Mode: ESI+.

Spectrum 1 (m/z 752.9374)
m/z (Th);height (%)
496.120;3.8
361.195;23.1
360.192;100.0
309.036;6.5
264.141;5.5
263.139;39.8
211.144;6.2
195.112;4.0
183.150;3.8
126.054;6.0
Unassigned. Retention 396 s.

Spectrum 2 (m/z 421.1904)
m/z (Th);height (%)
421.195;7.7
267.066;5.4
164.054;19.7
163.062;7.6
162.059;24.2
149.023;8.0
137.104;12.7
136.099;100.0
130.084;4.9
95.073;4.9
Unassigned. Retention 441 s.

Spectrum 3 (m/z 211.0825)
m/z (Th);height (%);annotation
211.086;100.0;C13H11N2O+ (precursor)
194.079;10.0;
193.076;72.4;C13H9N2+
192.067;10.0;
169.076;99.3;C11H9N2+
168.068;14.6;
167.060;27.4;C11H7N2+
166.066;10.1;C12H8N+
140.049;12.4;C10H6N+
115.053;34.2;C9H7+
C13H10N2O, seen as [M+H]+; assigned to 1-acetyl beta carboline, CC(=O)c1nccc2c1[nH]c1ccccc12. Likely class: Harmala alkaloids. Retention 438 s.
Possible structures for C13H10N2O [M+H]+ (probability): 1-acetyl beta carboline, CC(=O)c1nccc2c1[nH]c1ccccc12 93%; something else 7%

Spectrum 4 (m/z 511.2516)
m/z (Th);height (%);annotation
380.160;4.9;
284.111;5.0;
283.108;27.6;C16H15N2O3+
256.115;17.4;
255.113;100.0;
229.155;16.7;
228.121;7.7;
227.118;67.3;C14H15N2O+
174.055;5.3;C10H8NO2+
130.064;9.6;C9H8N+
C27H35N4O6+; most likely C27H34N4O6 as [M+H]+. No structure assigned. Retention 401 s.

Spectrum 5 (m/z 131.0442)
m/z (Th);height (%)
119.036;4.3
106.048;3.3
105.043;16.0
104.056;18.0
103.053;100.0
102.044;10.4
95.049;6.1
Unknown. Retention 372 s.

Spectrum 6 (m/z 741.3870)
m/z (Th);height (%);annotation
741.390;100.0;C36H53N8O9+ (precursor)
513.290;10.2;
512.286;31.6;
484.292;28.5;
365.218;22.0;
337.223;26.4;
230.113;58.3;
217.133;12.7;C13H17N2O+
183.149;14.8;C10H19N2O+
155.081;22.0;C7H11N2O2+
C36H53N8O9+; most likely C36H52N8O9 as [M+H]+. No structure assigned. Retention 302 s.
Possible structures for C36H52N8O9 [M+H]+ (probability): CCC(C)C(NC(=O)C1CCCN1C(=O)CNC(=O)C1CCCN1C(=O)C(N)Cc1ccccc1)C(=O)N1CCCC1C(=O)NC(CC(N)=O)C(=O)O 48%; something else 52%

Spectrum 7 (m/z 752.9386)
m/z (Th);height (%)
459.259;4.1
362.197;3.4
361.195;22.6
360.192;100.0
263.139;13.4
Not annotated. Retention 402 s.

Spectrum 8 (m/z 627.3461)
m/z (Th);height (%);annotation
627.349;47.5;C32H47N6O7+ (precursor)
361.195;36.8;
360.191;100.0;
326.207;47.5;
263.139;44.1;
245.128;26.0;C14H17N2O2+
229.155;37.6;C11H21N2O3+
217.133;36.8;C13H17N2O+
183.149;24.6;C10H19N2O+
155.081;38.3;C7H11N2O2+
C32H47N6O7+; most likely C32H46N6O7 as [M+H]+. No structure assigned. Likely class: Polypeptides. Retention 331 s.

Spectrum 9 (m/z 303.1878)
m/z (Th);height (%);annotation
153.127;21.4;C10H17O+
135.116;37.9;C10H15+
133.060;100.0;C4H9N2O3+
116.033;34.4;C4H6NO3+
109.100;10.1;C8H13+
107.084;24.2;C8H11+
99.006;10.9;C4H3O3+
98.022;10.3;C4H4NO2+
97.064;23.5;C6H9O+
95.085;11.5;C7H11+
C14H27N2O5+; most likely C14H26N2O5 as [M+H]+. No structure assigned. Likely class: Carboxylic acids and derivatives. Retention 383 s.

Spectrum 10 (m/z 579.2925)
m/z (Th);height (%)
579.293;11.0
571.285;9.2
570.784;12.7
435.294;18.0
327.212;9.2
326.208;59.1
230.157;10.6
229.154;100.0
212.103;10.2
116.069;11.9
No annotation. Retention 351 s.

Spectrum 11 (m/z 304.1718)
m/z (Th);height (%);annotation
153.127;8.5;C10H17O+
135.116;25.4;C10H15+
135.047;7.6;
134.044;100.0;C4H8NO4+
116.033;39.8;C4H6NO3+
111.116;6.4;C8H15+
109.100;5.0;C8H13+
107.084;13.1;C8H11+
97.063;14.0;C6H9O+
95.085;7.4;C7H11+
C14H26NO6+; most likely C14H25NO6 as [M+H]+. No structure assigned. Likely class: Carboxylic acids and derivatives. Retention 405 s.
Possible structures for C14H25NO6 [M+H]+ (probability): 3-hydroxydecanoyl aspartic acid, CCCCCCCC(O)CC(=O)NC(CC(=O)O)C(=O)O (in silico) 15%; something else 85%

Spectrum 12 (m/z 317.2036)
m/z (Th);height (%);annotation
167.143;12.8;C11H19O+
149.132;31.6;C11H17+
133.060;100.0;C4H9N2O3+
116.033;30.0;C4H6NO3+
111.079;9.9;C7H11O+
107.084;19.8;C8H11+
99.007;9.4;C4H3O3+
97.100;9.3;
97.064;13.0;C6H9O+
95.084;10.4;C7H11+
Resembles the [M+H]+ spectrum of FA 11:1 amide of asparagine (m/z 299.1965); the precursor differs by +H2O. 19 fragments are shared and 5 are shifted. Ion formula C15H29N2O5+. Treat the relationship as a lead only. Retention 420 s.

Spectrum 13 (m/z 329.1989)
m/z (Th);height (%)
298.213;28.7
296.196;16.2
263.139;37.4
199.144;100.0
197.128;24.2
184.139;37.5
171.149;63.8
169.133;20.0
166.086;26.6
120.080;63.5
Unknown. Retention 345 s.

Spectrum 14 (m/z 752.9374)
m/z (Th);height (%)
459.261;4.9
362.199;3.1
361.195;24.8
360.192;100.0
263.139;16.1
Unassigned. Retention 400 s.

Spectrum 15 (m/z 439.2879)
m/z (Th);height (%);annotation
439.291;9.0;C22H39N4O5+ (precursor)
327.211;17.2;
326.207;100.0;
230.158;10.7;
229.154;92.7;C11H21N2O3+
212.147;4.4;
211.144;39.1;C11H19N2O2+
183.149;39.8;C10H19N2O+
126.054;17.2;C6H8NO2+
98.059;18.4;C5H8NO+
C22H39N4O5+; most likely C22H38N4O5 as [M+H]+. No structure assigned. Likely class: Polypeptides. Retention 298 s.
Possible structures for C22H38N4O5 [M+H]+ (probability): CC(C)CC(N)C(=O)N1CCCC1C(=O)N1CCCC1C(=O)NC(CC(C)C)C(=O)O 9%; CCC(C)C(N)C(=O)N1CCCC1C(=O)N1CCCC1C(=O)NC(CC(C)C)C(=O)O (in silico) 7%; CCC(C)C(NC(=O)C1CCCN1C(=O)C1CCCN1C(=O)C(N)CC(C)C)C(=O)O (in silico) 4%; CCC(C)C(N)C(=O)N1CCCC1C(=O)N1CCCC1C(=O)NC(C(=O)O)C(C)CC (in silico) 4%; something else 76%

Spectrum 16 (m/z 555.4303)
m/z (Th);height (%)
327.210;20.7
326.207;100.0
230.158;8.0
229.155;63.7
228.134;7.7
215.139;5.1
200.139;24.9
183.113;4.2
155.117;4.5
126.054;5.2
Not annotated. Retention 299 s.

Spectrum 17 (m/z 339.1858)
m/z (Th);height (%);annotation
339.189;100.0;C15H28N2NaO5+ (precursor)
323.166;5.0;
322.162;33.3;C15H25NNaO5+
250.180;7.3;C15H24NO2+
225.146;5.1;
169.028;7.9;
155.042;87.9;
138.016;5.2;C4H5NNaO3+
127.017;5.5;
109.036;5.0;C3H6N2NaO+
C15H28N2NaO5+; most likely C15H28N2O5 as [M+Na]+. No structure assigned. Retention 421 s.
Possible structures for C15H28N2O5 [M+Na]+ (probability): 3-hydroxyundecanoyl asparagine, CCCCCCCCC(O)CC(=O)NC(CC(N)=O)C(=O)O (in silico) 19%; something else 81%

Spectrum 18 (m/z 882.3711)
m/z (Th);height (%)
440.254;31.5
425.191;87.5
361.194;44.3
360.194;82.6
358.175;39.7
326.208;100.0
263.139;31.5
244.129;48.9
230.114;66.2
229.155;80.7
No annotation. Retention 353 s.

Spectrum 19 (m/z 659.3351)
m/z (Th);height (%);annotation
659.338;55.9;C32H47N6O9+ (precursor)
491.249;13.8;
345.185;16.4;
344.181;100.0;
229.118;12.4;
227.103;39.2;
199.108;19.9;C9H15N2O3+
169.097;42.3;C8H13N2O2+
141.102;28.7;C7H13N2O+
120.080;19.7;
C32H47N6O9+; most likely C32H46N6O9 as [M+H]+. No structure assigned. Likely class: Carboxylic acids and derivatives. Retention 312 s.
Possible structures for C32H46N6O9 [M+H]+ (probability): CC(N)C(=O)N1CCCC1C(=O)NC(Cc1ccccc1)C(=O)N1CCCC1C(=O)NC(CCC(=O)O)C(=O)NC(C(=O)O)C(C)C (in silico) 23%; something else 77%

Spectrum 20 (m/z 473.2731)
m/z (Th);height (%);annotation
245.129;18.7;
244.165;19.9;
230.157;13.1;
229.155;100.0;
217.134;30.1;C13H17N2O+
211.143;16.0;C11H19N2O2+
183.149;18.3;C10H19N2O+
129.101;14.6;C6H13N2O+
120.079;35.7;
116.070;21.3;C5H10NO2+
C25H37N4O5+; most likely C25H36N4O5 as [M+H]+. No structure assigned. Likely class: Polypeptides. Retention 330 s.
Possible structures for C25H36N4O5 [M+H]+ (probability): CCC(C)C(NC(=O)C1CCCN1C(=O)C(Cc1ccccc1)NC(=O)C1CCCN1)C(=O)O (in silico) 11%; CC(C)CC(NC(=O)C1CCCN1C(=O)C(Cc1ccccc1)NC(=O)C1CCCN1)C(=O)O (in silico) 6%; something else 83%

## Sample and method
Sample origin: Photorhabdus or Xenorhabdus
Acquired on: impact
Preparation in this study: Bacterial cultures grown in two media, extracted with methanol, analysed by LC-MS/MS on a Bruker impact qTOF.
Extract: methanol
Material: bacterial culture extract
Method: Bruker impact qTOF LC-MS/MS
Project: PhotoXeno Thai screen
